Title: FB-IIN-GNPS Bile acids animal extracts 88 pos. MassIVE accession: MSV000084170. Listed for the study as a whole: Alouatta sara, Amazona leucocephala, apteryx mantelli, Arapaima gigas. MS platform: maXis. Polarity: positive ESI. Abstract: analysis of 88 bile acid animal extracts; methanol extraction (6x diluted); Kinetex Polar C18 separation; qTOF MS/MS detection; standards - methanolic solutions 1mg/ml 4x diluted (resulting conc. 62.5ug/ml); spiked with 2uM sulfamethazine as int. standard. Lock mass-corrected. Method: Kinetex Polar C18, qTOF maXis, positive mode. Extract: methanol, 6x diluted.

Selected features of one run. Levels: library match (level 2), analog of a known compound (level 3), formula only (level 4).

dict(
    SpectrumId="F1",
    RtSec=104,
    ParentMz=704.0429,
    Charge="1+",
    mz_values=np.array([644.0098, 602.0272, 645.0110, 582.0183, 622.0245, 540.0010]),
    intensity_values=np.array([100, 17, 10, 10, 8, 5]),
    label=["C18H18ClF3NO19+", "", "", "C16H15F3NO19+", "", ""]
)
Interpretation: Ion C19H22ClF3N3O20+; neutral C19H21ClF3N3O20, RDBE 9; structure open.

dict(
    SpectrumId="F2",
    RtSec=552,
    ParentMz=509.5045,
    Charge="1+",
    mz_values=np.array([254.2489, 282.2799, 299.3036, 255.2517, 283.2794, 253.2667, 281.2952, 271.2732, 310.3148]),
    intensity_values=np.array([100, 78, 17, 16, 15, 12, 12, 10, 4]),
    label=["C16H32NO+", "C18H36NO+", "", "", "", "", "C18H37N2+", "C16H35N2O+", ""]
)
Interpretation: C32H65N2O2+; most likely C32H64N2O2 as [M+H]+. No structure assigned.
Candidates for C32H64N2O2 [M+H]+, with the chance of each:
N-[2-(tetradecanoylamino)ethyl]hexadecanamide, CCCCCCCCCCCCCCCC(=O)NCCNC(=O)CCCCCCCCCCCCC 0.50
other 0.50

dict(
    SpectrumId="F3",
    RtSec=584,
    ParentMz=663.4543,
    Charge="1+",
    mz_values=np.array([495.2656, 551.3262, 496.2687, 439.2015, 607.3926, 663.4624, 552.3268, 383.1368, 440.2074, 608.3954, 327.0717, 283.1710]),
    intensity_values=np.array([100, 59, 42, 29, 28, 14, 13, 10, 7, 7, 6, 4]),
    label=["C30H40O4P+", "C34H48O4P+", "", "C26H32O4P+", "C38H56O4P+", "", "", "", "", "", "", ""]
)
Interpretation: Neutral formula C42H63O4P ([M+H]+); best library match Tris(2,4-di-tert-butylphenyl)phosphate, SMILES CC(C)(C)c1ccc(OP(=O)(Oc2ccc(C(C)(C)C)cc2C(C)(C)C)Oc2ccc(C(C)(C)C)cc2C(C)(C)C)c(C(C)(C)C)c1.

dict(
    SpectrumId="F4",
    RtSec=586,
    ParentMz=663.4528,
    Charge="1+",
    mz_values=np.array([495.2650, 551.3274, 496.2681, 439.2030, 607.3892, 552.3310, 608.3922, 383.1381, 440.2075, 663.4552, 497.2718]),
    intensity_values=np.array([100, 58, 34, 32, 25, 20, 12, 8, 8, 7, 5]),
    label=["C30H40O4P+", "C34H48O4P+", "", "C26H32O4P+", "C38H56O4P+", "", "", "", "", "C42H64O4P+ (precursor)", ""]
)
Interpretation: Putatively Tris(2,4-di-tert-butylphenyl)phosphate (C42H63O4P, [M+H]+): CC(C)(C)c1ccc(OP(=O)(Oc2ccc(C(C)(C)C)cc2C(C)(C)C)Oc2ccc(C(C)(C)C)cc2C(C)(C)C)c(C(C)(C)C)c1

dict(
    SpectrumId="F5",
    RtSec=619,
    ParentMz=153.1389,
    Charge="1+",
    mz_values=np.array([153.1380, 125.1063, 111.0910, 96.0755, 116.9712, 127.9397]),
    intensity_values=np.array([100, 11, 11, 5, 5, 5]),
    label=["C9H17N2+ (precursor)", "C7H13N2+", "C6H11N2+", "", "", ""]
)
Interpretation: The ion is C9H17N2+.

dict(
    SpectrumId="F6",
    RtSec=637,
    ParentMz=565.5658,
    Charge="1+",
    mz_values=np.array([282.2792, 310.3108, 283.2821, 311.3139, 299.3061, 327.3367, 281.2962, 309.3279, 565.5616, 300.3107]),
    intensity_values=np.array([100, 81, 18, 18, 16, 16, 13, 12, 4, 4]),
    label=["C18H36NO+", "C20H40NO+", "", "", "C18H39N2O+", "C20H43N2O+", "C18H37N2+", "", "C36H73N2O2+ (precursor)", ""]
)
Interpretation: C36H73N2O2+; most likely C36H72N2O2 as [M+H]+. No structure assigned. Likely class: Fatty Acyls.
Candidates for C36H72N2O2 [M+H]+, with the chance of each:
N-[2-(hexadecanoylamino)ethyl]octadecanamide, CCCCCCCCCCCCCCCCCC(=O)NCCNC(=O)CCCCCCCCCCCCCCC 0.52
other 0.48

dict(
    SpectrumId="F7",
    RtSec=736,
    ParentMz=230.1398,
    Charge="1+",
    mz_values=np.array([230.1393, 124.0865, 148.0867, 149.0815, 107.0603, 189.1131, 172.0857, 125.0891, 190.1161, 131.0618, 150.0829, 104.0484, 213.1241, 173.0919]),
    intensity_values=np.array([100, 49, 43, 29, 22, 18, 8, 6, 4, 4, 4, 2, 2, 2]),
    label=["C12H16N5+ (precursor)", "C6H10N3+", "C8H10N3+", "C7H9N4+", "C6H7N2+", "C10H13N4+", "", "", "", "", "", "", "", ""]
)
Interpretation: The ion is C12H16N5+. Likely class: Diazines.
